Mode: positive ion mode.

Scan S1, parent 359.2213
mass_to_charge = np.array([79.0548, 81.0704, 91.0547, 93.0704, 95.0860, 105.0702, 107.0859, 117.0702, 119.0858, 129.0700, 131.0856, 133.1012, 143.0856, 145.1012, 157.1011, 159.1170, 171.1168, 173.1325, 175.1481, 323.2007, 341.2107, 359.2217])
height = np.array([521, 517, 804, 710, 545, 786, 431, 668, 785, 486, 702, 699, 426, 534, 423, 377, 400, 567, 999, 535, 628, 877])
label = ["C6H7+", "C6H9+", "C7H7+", "C7H9+", "C7H11+", "C8H9+", "C8H11+", "C9H9+", "C9H11+", "C10H9+", "C10H11+", "C10H13+", "C11H11+", "C11H13+", "C12H13+", "C12H15+", "C13H15+", "C13H17+", "C13H19+", "C22H27O2+ loss of 2 H2O", "C22H29O3+ loss of H2O", "C22H31O4+ precursor"]
Result: The ion is C22H31O4+. (p = 1.00). RT 8.1 min.

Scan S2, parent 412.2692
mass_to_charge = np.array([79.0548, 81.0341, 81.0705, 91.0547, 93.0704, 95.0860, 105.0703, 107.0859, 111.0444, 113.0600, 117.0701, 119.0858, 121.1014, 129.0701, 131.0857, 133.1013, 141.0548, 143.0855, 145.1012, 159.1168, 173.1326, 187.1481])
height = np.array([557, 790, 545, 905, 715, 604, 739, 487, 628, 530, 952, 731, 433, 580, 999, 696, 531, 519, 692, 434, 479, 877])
label = ["C6H7+", "C5H5O+", "C6H9+", "C7H7+", "C7H9+", "C7H11+", "C8H9+", "C8H11+", "", "", "C9H9+", "C9H11+", "C9H13+", "C10H9+", "C10H11+", "C10H13+", "", "C11H11+", "C11H13+", "C12H15+", "C13H17+", "C14H19+"]
Result: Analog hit: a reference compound | CC1CCC2(C)C(CC(O)C(O)C23CO3)C1(C)CCC1=CC(O)OC1=O | [M+NH4]+ | delta +28.0313 | +C2H4. (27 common, 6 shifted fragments) Formula C22H34O6, [M+NH4]+. The link is tentative. RT 8.1 min.

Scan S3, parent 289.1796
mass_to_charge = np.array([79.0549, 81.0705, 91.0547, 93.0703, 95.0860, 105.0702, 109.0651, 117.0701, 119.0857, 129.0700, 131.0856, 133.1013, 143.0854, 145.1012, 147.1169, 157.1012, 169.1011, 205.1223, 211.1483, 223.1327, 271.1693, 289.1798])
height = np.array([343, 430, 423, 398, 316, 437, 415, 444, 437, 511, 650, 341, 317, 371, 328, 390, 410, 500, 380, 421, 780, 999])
label = ["C6H7+", "C6H9+", "C7H7+", "C7H9+", "C7H11+", "C8H9+", "C7H9O+", "C9H9+", "C9H11+", "C10H9+", "C10H11+", "C10H13+", "C11H11+", "C11H13+", "C11H15+", "C12H13+", "C13H13+", "C13H17O2+ loss of C5H8O", "C16H19+ loss of C2H6O3", "C13H19O3+ loss of C5H6", "C18H23O2+ loss of H2O", "C18H25O3+ precursor"]
Result: The ion is C18H25O3+. (p = 1.00). RT 8.1 min.

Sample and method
Source given for the study: Lingulodinium
MS platform: Q Exactive
Preparation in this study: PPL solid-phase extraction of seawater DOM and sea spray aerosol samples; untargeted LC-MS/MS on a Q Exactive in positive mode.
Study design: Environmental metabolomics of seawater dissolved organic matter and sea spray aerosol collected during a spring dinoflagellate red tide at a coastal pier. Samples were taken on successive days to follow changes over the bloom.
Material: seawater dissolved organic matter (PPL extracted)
Setting: coastal pier, red tide bloom
Method: positive mode
Project: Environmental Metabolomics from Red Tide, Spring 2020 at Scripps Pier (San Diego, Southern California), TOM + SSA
